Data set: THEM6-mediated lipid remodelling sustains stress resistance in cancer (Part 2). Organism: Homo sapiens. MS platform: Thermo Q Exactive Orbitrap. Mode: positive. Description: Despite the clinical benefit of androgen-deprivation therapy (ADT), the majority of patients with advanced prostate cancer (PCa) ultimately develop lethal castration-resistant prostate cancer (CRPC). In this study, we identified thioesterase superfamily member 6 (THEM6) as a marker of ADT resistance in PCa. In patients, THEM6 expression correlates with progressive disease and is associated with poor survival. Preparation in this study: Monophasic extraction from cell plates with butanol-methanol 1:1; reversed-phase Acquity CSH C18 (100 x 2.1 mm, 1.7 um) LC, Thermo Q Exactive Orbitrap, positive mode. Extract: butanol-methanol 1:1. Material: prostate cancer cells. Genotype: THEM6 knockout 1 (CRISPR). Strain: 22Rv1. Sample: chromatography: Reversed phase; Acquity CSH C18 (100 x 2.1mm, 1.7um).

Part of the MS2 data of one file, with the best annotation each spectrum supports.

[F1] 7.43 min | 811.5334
mz 57.0702 intens 5 (C4H9+)
mz 239.2374 intens 8 (C16H31O+)
mz 551.5043 intens 100 (C35H67O4+)
Identity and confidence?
Likely formula C41H79O13P ([M+H]+, ion C41H80O13P+). Class: Glycerophospholipids.

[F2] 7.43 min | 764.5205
mz 67.0547 intens 4 (C5H7+)
mz 79.0543 intens 7 (C6H7+)
mz 81.0700 intens 7 (C6H9+)
mz 91.0542 intens 5 (C7H7+)
mz 95.0855 intens 5 (C7H11+)
mz 119.0850 intens 7 (C9H11+)
mz 131.0854 intens 5 (C10H11+)
mz 133.1008 intens 5 (C10H13+)
mz 184.0735 intens 9 (C5H15NO4P+)
mz 195.0033 intens 21
mz 240.9696 intens 4
mz 339.2901 intens 51 (C21H39O3+)
mz 585.1030 intens 4
mz 623.5041 intens 100 (C41H67O4+)
mz 728.1412 intens 5
Annotation?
Composition C43H75NO8P+; not identified further. Class: Glycerophospholipids.

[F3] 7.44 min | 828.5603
mz 239.2373 intens 9 (C16H31O+)
mz 551.5039 intens 100 (C35H67O4+)
Annotation?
Fragments are those of a phosphatidylinositol. Mass fits PI 32:0, C41H79O13P, as [M+NH4]+.

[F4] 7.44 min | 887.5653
mz 64.0572 intens 7
mz 83.0854 intens 8 (C6H11+)
mz 95.0857 intens 9 (C7H11+)
mz 107.0858 intens 7 (C8H11+)
mz 121.1014 intens 9 (C9H13+)
mz 135.1167 intens 7 (C10H15+)
mz 339.2897 intens 84 (C21H39O3+)
mz 340.0556 intens 8
mz 483.1185 intens 8
mz 587.1605 intens 10
mz 627.5339 intens 100 (C41H71O4+)
Best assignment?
Likely formula C47H83O13P ([M+H]+, ion C47H84O13P+). Class: Glycerophospholipids.

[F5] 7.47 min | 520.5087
mz 216.1562 intens 4
mz 264.2681 intens 40 (C18H34N+)
mz 280.2637 intens 32 (C18H34NO+)
mz 409.3918 intens 4
mz 456.3486 intens 4
mz 457.0355 intens 5
mz 502.4994 intens 100 (C34H64NO+)
mz 520.5080 intens 63 (precursor)
Which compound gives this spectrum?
Composition C34H66NO2+; not identified further.

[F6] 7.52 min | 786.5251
mz 115.0341 intens 10
mz 168.8173 intens 11
mz 184.0734 intens 49
mz 285.1033 intens 12
mz 341.3029 intens 16
mz 355.1049 intens 11
mz 409.4326 intens 11
mz 601.5200 intens 100 (C39H69O4+)
mz 683.2164 intens 14
Best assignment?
PS 36:3, C42H76NO10P, [M+H]+; phosphatidylserine by its class-specific fragments.

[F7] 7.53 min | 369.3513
mz 71.0856 intens 5 (C5H11+)
mz 81.0699 intens 9 (C6H9+)
mz 83.0855 intens 6 (C6H11+)
mz 95.0856 intens 11 (C7H11+)
mz 97.1013 intens 5 (C7H13+)
mz 109.1011 intens 11 (C8H13+)
mz 123.1169 intens 6 (C9H15+)
mz 128.1436 intens 6
mz 135.1168 intens 15 (C10H15+)
mz 147.1171 intens 16 (C11H15+)
mz 149.1325 intens 13 (C11H17+)
mz 161.1325 intens 25 (C12H17+)
mz 175.1485 intens 12 (C13H19+)
mz 189.1639 intens 8 (C14H21+)
mz 203.1803 intens 7 (C15H23+)
mz 213.1964 intens 6
mz 215.1792 intens 6 (C16H23+)
mz 233.2260 intens 6 (C17H29+)
mz 243.2112 intens 7 (C18H27+)
mz 259.2419 intens 7 (C19H31+)
mz 273.2582 intens 5 (C20H33+)
mz 369.3515 intens 100 (precursor)
What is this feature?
Composition C27H45+; not identified further. Class: Steroids and steroid derivatives.

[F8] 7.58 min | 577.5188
mz 57.0703 intens 13 (C4H9+)
mz 67.0545 intens 8 (C5H7+)
mz 69.0701 intens 10 (C5H9+)
mz 71.0858 intens 13 (C5H11+)
mz 81.0700 intens 16 (C6H9+)
mz 83.0856 intens 16 (C6H11+)
mz 85.1013 intens 10 (C6H13+)
mz 95.0856 intens 21 (C7H11+)
mz 97.1013 intens 12 (C7H13+)
mz 109.1013 intens 14 (C8H13+)
mz 111.1170 intens 7 (C8H15+)
mz 121.1013 intens 7 (C9H13+)
mz 123.1169 intens 8 (C9H15+)
mz 135.1169 intens 8 (C10H15+)
mz 137.1327 intens 5 (C10H17+)
mz 149.1326 intens 4 (C11H17+)
mz 151.1484 intens 2 (C11H19+)
mz 237.2212 intens 4 (C16H29O+)
mz 239.2371 intens 7 (C16H31O+)
mz 247.2421 intens 3 (C18H31+)
mz 265.2525 intens 8 (C18H33O+)
mz 577.5197 intens 100 (precursor)
Annotation?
Composition C37H69O4+; not identified further.

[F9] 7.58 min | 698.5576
mz 252.2696 intens 10 (C17H34N+)
mz 264.2686 intens 100 (C18H34N+)
mz 272.2583 intens 6 (C16H34NO2+)
mz 282.2796 intens 7 (C18H36NO+)
mz 506.4898 intens 7
mz 518.4934 intens 37 (C34H64NO2+)
mz 520.5093 intens 8 (C34H66NO2+)
mz 536.5053 intens 9 (C34H66NO3+)
Best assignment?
Head-group and chain ions give hexosylceramide: HexCer 18:1;O2/16:1, C40H75NO8, [M+H]+.

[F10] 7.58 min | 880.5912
mz 265.2537 intens 4 (C18H33O+)
mz 603.5358 intens 100 (C39H71O4+)
Annotation?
Fragments are those of a phosphatidylinositol. Mass fits PI 36:2, C45H83O13P, as [M+NH4]+.

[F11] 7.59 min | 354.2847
mz 59.0495 intens 11 (C3H7O+)
mz 87.0442 intens 6 (C4H7O2+)
mz 103.0754 intens 100 (C5H11O2+)
mz 175.1332 intens 6 (C9H19O3+)
Annotation?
Likely formula C17H36O6 ([M+NH4]+, ion C17H40NO6+).
Structure candidates for C17H36O6 [M+NH4]+, most likely first: CCCCOCCOCCOCOCCOCCOCCCC (0.42) | none of these (0.58)

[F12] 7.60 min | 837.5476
mz 71.0858 intens 8 (C5H11+)
mz 81.0701 intens 9 (C6H9+)
mz 83.0857 intens 5 (C6H11+)
mz 95.0856 intens 9 (C7H11+)
mz 97.1013 intens 5 (C7H13+)
mz 109.1013 intens 6 (C8H13+)
mz 123.1168 intens 5 (C9H15+)
mz 184.0733 intens 8
mz 577.5198 intens 100 (C37H69O4+)
mz 652.5388 intens 49
Which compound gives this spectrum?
Likely formula C43H81O13P ([M+H]+, ion C43H82O13P+).
